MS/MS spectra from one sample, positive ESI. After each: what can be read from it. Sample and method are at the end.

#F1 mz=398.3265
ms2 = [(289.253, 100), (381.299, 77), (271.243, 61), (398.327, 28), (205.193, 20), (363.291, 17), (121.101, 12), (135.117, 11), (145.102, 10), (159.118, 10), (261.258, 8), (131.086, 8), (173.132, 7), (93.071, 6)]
Composition C23H44NO4+; not identified further. Class: Glycerolipids. Confidence 1.00. Elutes at 2.9 min.
Peak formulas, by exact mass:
- 93.071 = C7H9+
- 121.101 = C9H13+
- 131.086 = C10H11+
- 135.117 = C10H15+
- 145.102 = C11H13+
- 173.132 = C13H17+
- 261.258 = C19H33+
- 271.243 = C20H31+
- 289.253 = C20H33O+
- 363.291 = C23H39O3+ (H2O + NH3 lost)
- 381.299 = C23H41O4+ (NH3 lost)
- 398.327 = C23H44NO4+ (precursor)

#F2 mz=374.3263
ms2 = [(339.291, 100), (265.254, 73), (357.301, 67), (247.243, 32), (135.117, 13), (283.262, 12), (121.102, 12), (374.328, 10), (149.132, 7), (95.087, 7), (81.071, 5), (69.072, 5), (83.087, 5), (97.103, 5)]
[M+NH4]+ of MG 18:1, C21H40O4. Confidence 0.91. Elutes at 2.9 min.
Peak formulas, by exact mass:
- 95.087 = C7H11+
- 121.102 = C9H13+
- 135.117 = C10H15+
- 149.132 = C11H17+
- 247.243 = C18H31+
- 265.254 = C18H33O+
- 283.262 = C18H35O2+ (C3H9NO2 lost)
- 339.291 = C21H39O3+ (H2O + NH3 lost)
- 357.301 = C21H41O4+ (NH3 lost)
- 374.328 = C21H44NO4+ (precursor)

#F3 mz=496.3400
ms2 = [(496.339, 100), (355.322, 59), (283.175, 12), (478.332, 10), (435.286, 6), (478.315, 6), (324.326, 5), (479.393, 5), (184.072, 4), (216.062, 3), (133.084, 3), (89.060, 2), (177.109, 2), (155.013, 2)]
Composition C24H51NO7P+; not identified further. Class: Glycerophospholipids. Confidence 1.00. Elutes at 2.9 min.
Peak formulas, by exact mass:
- 216.062 = C5H15NO6P+
- 324.326 = C21H42NO+
- 355.322 = C22H43O3+
- 435.286 = C22H44O6P+ (C2H7NO lost)
- 478.332 = C24H49NO6P+ (H2O lost)
- 496.339 = C24H51NO7P+ (precursor)

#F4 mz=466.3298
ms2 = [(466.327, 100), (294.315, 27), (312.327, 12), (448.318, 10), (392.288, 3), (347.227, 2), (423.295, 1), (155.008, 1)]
Likely formula C23H48NO6P ([M+H]+, ion C23H49NO6P+). Class: Glycerophospholipids. Confidence 0.98. Elutes at 3.0 min.
Peak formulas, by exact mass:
- 294.315 = C20H40N+
- 312.327 = C20H42NO+
- 448.318 = C23H47NO5P+ (H2O lost)
- 466.327 = C23H49NO6P+ (precursor)

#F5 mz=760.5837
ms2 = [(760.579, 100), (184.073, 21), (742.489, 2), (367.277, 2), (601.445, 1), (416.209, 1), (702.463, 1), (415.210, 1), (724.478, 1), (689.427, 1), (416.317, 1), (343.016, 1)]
Fragments are those of a phosphatidylcholine. Mass fits PC 34:1, C42H82NO8P, as [M+H]+. Elutes at 3.3 min.
Peak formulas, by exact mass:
- 184.073 = C5H15NO4P+
- 760.579 = C42H83NO8P+ (precursor)

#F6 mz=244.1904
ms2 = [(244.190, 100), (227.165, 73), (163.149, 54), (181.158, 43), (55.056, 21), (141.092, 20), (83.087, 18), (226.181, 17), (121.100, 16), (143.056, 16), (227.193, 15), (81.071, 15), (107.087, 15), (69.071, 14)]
Composition C13H26NO3+; not identified further. Confidence 1.00. Elutes at 3.4 min.
Peak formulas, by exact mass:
- 69.071 = C5H9+
- 121.100 = C9H13+
- 141.092 = C8H13O2+
- 163.149 = C12H19+ (CH7NO3 lost)
- 181.158 = C12H21O+ (CH5NO2 lost)
- 226.181 = C13H24NO2+ (H2O lost)
- 227.165 = C13H23O3+ (NH3 lost)
- 244.190 = C13H26NO3+ (precursor)
Structure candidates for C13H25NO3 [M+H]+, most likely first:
- 0.11 13-amino-13-oxotridecanoic acid, NC(=O)CCCCCCCCCCCC(=O)O (in silico)
- 0.89 other

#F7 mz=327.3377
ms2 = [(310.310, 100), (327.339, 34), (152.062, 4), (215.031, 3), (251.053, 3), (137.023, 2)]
Likely formula C20H42N2O ([M+H]+, ion C20H43N2O+). Confidence 0.97. Elutes at 3.4 min.
Peak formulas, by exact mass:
- 310.310 = C20H40NO+ (NH3 lost)
- 327.339 = C20H43N2O+ (precursor)
Structure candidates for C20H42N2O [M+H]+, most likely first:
- 0.46 N-(2-aminoethyl)octadecanamide, CCCCCCCCCCCCCCCCCC(=O)NCCN
- 0.03 CCCCCCCCCCCCCCCCC(=O)NCCCN (in silico)
- 0.51 other

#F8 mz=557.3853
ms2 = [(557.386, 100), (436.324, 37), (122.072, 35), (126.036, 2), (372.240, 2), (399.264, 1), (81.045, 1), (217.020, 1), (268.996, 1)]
Likely formula C32H53N4O2S ([M]+, ion C32H53N4O2S+). Confidence 0.94. Elutes at 3.5 min.
Peak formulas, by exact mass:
- 122.072 = C6H8N3+
- 557.386 = C32H53N4O2S+ (precursor)
Structure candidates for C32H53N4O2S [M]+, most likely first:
- 0.12 CCCCCCCCC=CCCCCCCCCCC(=O)OCCc1sc[n+](Cc2cnc(C)nc2N)c1C (in silico)
- 0.08 CCCCCCCCC=CCCCCCCCCCC(=O)Nc1nc(C)ncc1C[n+]1csc(CCO)c1C (in silico)
- 0.80 other

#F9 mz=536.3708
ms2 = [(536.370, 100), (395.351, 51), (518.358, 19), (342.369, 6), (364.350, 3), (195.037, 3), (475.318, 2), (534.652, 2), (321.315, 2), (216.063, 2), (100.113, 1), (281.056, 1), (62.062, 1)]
Level 3: LPE 22:1 | C27H54NO7P | [M+H]+. Double-bond position and branching are not determined. Elutes at 3.6 min.
Peak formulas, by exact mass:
- 321.315 = C22H41O+
- 395.351 = C25H47O3+
- 475.318 = C25H48O6P+ (C2H7NO lost)
- 518.358 = C27H53NO6P+ (H2O lost)
- 536.370 = C27H55NO7P+ (precursor)

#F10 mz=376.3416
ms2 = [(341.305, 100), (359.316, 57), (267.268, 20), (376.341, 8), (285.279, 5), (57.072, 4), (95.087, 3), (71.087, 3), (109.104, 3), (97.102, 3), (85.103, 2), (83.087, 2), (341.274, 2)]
Likely formula C21H42O4 ([M+NH4]+, ion C21H46NO4+). Class: Glycerolipids. Confidence 1.00. Elutes at 3.8 min.
Peak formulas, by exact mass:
- 267.268 = C18H35O+
- 285.279 = C18H37O2+ (C3H9NO2 lost)
- 341.305 = C21H41O3+ (H2O + NH3 lost)
- 359.316 = C21H43O4+ (NH3 lost)
- 376.341 = C21H46NO4+ (precursor)

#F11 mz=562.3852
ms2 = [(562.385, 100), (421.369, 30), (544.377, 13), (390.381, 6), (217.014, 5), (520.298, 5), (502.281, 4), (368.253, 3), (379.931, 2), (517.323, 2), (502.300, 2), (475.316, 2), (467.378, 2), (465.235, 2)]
Fragments are those of a lysophosphatidylethanolamine. Mass fits LPE 24:2, C29H56NO7P, as [M+H]+. Double-bond position and branching are not determined. Elutes at 3.8 min.
Peak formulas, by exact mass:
- 421.369 = C27H49O3+
- 475.316 = C25H48O6P+ (C4H9NO lost)
- 544.377 = C29H55NO6P+ (H2O lost)
- 562.385 = C29H57NO7P+ (precursor)

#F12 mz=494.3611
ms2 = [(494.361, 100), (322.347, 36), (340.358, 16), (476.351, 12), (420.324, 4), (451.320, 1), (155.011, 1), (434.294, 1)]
[M+H]+ of LPE O-20:1, C25H52NO6P. Confidence 0.91. Elutes at 3.9 min.
Peak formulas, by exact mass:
- 322.347 = C22H44N+
- 340.358 = C22H46NO+
- 420.324 = C22H47NO4P+ (C3H6O2 lost)
- 476.351 = C25H51NO5P+ (H2O lost)
- 494.361 = C25H53NO6P+ (precursor)

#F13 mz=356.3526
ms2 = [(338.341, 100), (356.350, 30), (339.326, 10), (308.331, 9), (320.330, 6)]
Likely formula C22H45NO2 ([M+H]+, ion C22H46NO2+). Confidence 0.88. Elutes at 4.0 min.
Peak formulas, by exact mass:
- 308.331 = C21H42N+ (CH4O2 lost)
- 320.330 = C22H42N+ (2 H2O lost)
- 338.341 = C22H44NO+ (H2O lost)
- 339.326 = C22H43O2+ (NH3 lost)
- 356.350 = C22H46NO2+ (precursor)

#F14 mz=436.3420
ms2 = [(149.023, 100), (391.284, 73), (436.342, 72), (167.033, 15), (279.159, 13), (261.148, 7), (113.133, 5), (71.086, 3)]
Likely formula C26H42O4 ([M+NH4]+, ion C26H46NO4+). Class: Benzene and substituted derivatives. Confidence 0.94. Elutes at 4.1 min.
Peak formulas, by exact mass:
- 113.133 = C8H17+
- 149.023 = C8H5O3+
- 167.033 = C8H7O4+
- 279.159 = C16H23O4+
- 391.284 = C24H39O4+ (C2H7N lost)
- 436.342 = C26H46NO4+ (precursor)

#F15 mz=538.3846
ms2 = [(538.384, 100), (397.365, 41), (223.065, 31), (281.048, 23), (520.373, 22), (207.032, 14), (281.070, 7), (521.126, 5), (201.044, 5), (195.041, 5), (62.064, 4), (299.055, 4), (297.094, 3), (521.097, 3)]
Level 3: LPE 22:0 | C27H56NO7P | [M+H]+. Elutes at 4.5 min.
Peak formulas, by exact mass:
- 195.041 = C6H12O5P+
- 538.384 = C27H57NO7P+ (precursor)

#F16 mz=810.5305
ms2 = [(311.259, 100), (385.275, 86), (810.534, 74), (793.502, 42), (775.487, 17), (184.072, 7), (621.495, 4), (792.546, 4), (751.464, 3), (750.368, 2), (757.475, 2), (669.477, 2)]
Likely formula C44H73O10P ([M+NH4]+, ion C44H77NO10P+). Class: Glycerophospholipids. Confidence 0.98. Elutes at 4.5 min.
Peak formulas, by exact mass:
- 311.259 = C19H35O3+
- 385.275 = C25H37O3+
- 775.487 = C44H72O9P+ (H2O + NH3 lost)
- 793.502 = C44H74O10P+ (NH3 lost)
- 810.534 = C44H77NO10P+ (precursor)

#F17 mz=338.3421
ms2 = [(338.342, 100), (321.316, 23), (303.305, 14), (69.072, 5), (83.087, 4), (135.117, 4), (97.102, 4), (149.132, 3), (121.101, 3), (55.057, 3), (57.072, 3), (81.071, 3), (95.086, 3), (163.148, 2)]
Composition C22H44NO+; not identified further. Confidence 1.00. Elutes at 4.5 min.
Peak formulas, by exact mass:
- 83.087 = C6H11+
- 95.086 = C7H11+
- 97.102 = C7H13+
- 121.101 = C9H13+
- 135.117 = C10H15+
- 149.132 = C11H17+
- 163.148 = C12H19+
- 303.305 = C22H39+ (H2O + NH3 lost)
- 321.316 = C22H41O+ (NH3 lost)
- 338.342 = C22H44NO+ (precursor)

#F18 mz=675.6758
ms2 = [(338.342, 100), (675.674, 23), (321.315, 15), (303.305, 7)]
Composition C44H87N2O2+; not identified further. Class: Fatty Acyls. Confidence 0.98. Elutes at 4.6 min.
Peak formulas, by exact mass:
- 303.305 = C22H39+
- 321.315 = C22H41O+
- 338.342 = C22H44NO+
- 675.674 = C44H87N2O2+ (precursor)

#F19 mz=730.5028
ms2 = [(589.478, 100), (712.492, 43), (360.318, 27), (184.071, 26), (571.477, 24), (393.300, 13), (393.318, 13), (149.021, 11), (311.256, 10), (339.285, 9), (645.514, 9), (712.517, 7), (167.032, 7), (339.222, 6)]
Composition C39H73NO9P+; not identified further. Class: Glycerophospholipids. Confidence 0.97. Elutes at 4.6 min.
Peak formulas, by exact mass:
- 393.300 = C24H41O4+
- 393.318 = C28H41O+
- 571.477 = C37H63O4+
- 589.478 = C37H66O3P+
- 712.492 = C39H71NO8P+ (H2O lost)

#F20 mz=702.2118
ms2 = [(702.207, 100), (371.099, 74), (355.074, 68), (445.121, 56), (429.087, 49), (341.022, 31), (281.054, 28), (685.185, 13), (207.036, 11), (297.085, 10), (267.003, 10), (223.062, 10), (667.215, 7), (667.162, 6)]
C30H35F3N3O13+ fits the precursor and fragments; [M+H]+ of C30H34F3N3O13. Structure not assigned. Elutes at 4.6 min.
Peak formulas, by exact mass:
- 685.185 = C30H32F3N2O13+ (NH3 lost)
- 702.207 = C30H35F3N3O13+ (precursor)

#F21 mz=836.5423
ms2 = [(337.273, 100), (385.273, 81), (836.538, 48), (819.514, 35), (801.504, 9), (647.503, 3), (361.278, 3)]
Likely formula C46H75O10P ([M+NH4]+, ion C46H79NO10P+). Class: Glycerophospholipids. Confidence 0.99. Elutes at 4.6 min.
Peak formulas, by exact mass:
- 337.273 = C21H37O3+
- 801.504 = C46H74O9P+ (H2O + NH3 lost)
- 819.514 = C46H76O10P+ (NH3 lost)
- 836.538 = C46H79NO10P+ (precursor)

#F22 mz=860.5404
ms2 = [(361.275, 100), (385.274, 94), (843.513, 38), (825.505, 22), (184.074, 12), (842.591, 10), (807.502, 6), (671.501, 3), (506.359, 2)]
Ion formula probably C48H79NO10P+. Elutes at 4.7 min.
Peak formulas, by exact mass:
- 184.074 = C5H15NO4P+
- 361.275 = C23H37O3+
- 807.502 = C48H72O8P+ (2 H2O + NH3 lost)
- 825.505 = C48H74O9P+ (H2O + NH3 lost)
- 843.513 = C48H76O10P+ (NH3 lost)

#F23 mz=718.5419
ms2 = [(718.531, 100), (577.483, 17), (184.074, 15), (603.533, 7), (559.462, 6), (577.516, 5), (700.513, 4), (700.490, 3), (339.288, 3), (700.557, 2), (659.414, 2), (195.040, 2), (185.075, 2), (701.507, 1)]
Precursor ion composition C39H77NO8P+; no structure assigned. Elutes at 4.8 min.
Peak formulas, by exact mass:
- 184.074 = C5H15NO4P+
- 339.288 = C21H39O3+
- 577.483 = C36H65O5+
- 577.516 = C37H69O4+
- 718.531 = C39H77NO8P+ (precursor)

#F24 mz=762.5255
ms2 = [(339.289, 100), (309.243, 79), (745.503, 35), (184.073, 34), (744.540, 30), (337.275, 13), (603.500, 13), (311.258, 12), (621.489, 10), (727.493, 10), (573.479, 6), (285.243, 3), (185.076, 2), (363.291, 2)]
Composition C40H77NO10P+; not identified further. Class: Glycerophospholipids. Confidence 0.98. Elutes at 4.8 min.
Peak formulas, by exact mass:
- 184.073 = C5H15NO4P+
- 309.243 = C19H33O3+
- 311.258 = C19H35O3+
- 337.275 = C21H37O3+
- 339.289 = C21H39O3+
- 603.500 = C38H67O5+
- 727.493 = C40H72O9P+ (H2O + NH3 lost)
- 745.503 = C40H74O10P+ (NH3 lost)

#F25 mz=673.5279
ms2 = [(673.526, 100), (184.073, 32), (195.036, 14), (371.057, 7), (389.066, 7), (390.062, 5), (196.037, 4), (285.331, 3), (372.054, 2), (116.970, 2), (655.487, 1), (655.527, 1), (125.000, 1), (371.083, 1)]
sphingomyelin; SM 32:2;O2; C37H73N2O6P; [M+H]+. Elutes at 4.8 min.
Peak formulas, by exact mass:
- 184.073 = C5H15NO4P+
- 673.526 = C37H74N2O6P+ (precursor)

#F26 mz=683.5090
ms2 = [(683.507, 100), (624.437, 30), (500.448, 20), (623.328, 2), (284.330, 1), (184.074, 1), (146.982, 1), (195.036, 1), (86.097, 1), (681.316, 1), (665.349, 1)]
Likely formula C36H73N2O6P ([M+Na]+, ion C36H73N2NaO6P+). Confidence 0.95. Elutes at 4.8 min.
Peak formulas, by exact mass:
- 624.437 = C33H64NNaO6P+ (C3H9N lost)
- 683.507 = C36H73N2NaO6P+ (precursor)

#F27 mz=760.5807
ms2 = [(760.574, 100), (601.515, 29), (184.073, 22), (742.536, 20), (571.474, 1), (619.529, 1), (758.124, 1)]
Fragments are those of a phosphatidylcholine. Mass fits PC 34:1, C42H82NO8P, as [M+H]+. Sum composition; the individual chains are not resolved. Elutes at 4.8 min.
Peak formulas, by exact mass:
- 184.073 = C5H15NO4P+

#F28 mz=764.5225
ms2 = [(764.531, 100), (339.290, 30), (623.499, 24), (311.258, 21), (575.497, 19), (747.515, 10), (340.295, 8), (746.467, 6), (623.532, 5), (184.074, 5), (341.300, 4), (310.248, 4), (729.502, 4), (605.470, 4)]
Formula only (level 4): ion C43H75NO8P+; adduct uncertain. Elutes at 4.9 min.
Peak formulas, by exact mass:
- 184.074 = C5H15NO4P+
- 311.258 = C19H35O3+
- 339.290 = C21H39O3+
- 605.470 = C37H66O4P+
- 764.531 = C43H75NO8P+ (precursor)

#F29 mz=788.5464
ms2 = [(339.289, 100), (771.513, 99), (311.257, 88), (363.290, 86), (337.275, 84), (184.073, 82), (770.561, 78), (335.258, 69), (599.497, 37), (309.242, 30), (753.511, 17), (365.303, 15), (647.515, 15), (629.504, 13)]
Likely formula C42H78NO10P ([M+H]+, ion C42H79NO10P+). Confidence 0.91. Elutes at 4.9 min.
Peak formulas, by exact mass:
- 184.073 = C5H15NO4P+
- 309.242 = C19H33O3+
- 311.257 = C19H35O3+
- 335.258 = C21H35O3+
- 337.275 = C21H37O3+
- 339.289 = C21H39O3+
- 363.290 = C23H39O3+
- 629.504 = C40H70O3P+
- 647.515 = C40H72O4P+
- 753.511 = C42H74O9P+ (H2O + NH3 lost)
- 771.513 = C42H76O10P+ (NH3 lost)

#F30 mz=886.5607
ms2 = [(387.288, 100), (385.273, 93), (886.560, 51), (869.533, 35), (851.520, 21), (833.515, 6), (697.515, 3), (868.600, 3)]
[M+NH4]+ of C50H77O10P. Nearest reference: BMP 22:5_22:6; the fit is partial. Class: bis(monoacylglycero)phosphate (or its isomer PG). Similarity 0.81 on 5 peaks. Elutes at 4.9 min.
Peak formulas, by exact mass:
- 387.288 = C25H39O3+
- 833.515 = C50H74O8P+ (2 H2O + NH3 lost)
- 886.560 = C50H81NO10P+ (precursor)

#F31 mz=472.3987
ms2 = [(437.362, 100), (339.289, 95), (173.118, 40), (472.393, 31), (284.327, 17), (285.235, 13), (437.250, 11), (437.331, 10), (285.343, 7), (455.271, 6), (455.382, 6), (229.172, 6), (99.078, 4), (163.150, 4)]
Level 3: DG 6:0_18:1 | C27H50O5 | [M+NH4]+. Double-bond positions are not determined. Elutes at 5.0 min.
Peak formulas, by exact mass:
- 173.118 = C9H17O3+
- 339.289 = C21H39O3+
- 437.362 = C27H49O4+ (H2O + NH3 lost)

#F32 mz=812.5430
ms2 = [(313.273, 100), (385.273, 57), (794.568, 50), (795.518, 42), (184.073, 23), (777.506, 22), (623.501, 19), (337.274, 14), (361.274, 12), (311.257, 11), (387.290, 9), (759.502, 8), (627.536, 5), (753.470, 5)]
Composition C44H79NO10P+; not identified further. Class: Glycerophospholipids. Confidence 0.99. Elutes at 5.0 min.
Peak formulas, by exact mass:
- 184.073 = C5H15NO4P+
- 311.257 = C19H35O3+
- 313.273 = C19H37O3+
- 337.274 = C21H37O3+
- 361.274 = C23H37O3+
- 387.290 = C25H39O3+
- 627.536 = C41H71O4+
- 753.470 = C41H70O10P+ (C3H9N lost)
- 759.502 = C44H72O8P+ (2 H2O + NH3 lost)
- 777.506 = C44H74O9P+ (H2O + NH3 lost)
- 795.518 = C44H76O10P+ (NH3 lost)

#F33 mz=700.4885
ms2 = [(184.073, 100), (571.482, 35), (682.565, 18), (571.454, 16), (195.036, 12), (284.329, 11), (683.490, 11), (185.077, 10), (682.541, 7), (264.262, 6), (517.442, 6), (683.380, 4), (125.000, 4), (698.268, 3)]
phosphatidylcholine; PC 30:3; C38H70NO8P; [M+H]+. Elutes at 5.0 min.
Peak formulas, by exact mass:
- 125.000 = C2H6O4P+
- 184.073 = C5H15NO4P+
- 683.490 = C38H70NO7P+•

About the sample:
Source: Homo sapiens
Strain: HepG2
Method: positive mode QTOF
Material: cultured liver cells
Dataset: Metabolomics Workbench ST000665 - GNPS - Nonalcoholic fatty liver disease (NAFLD) Studies
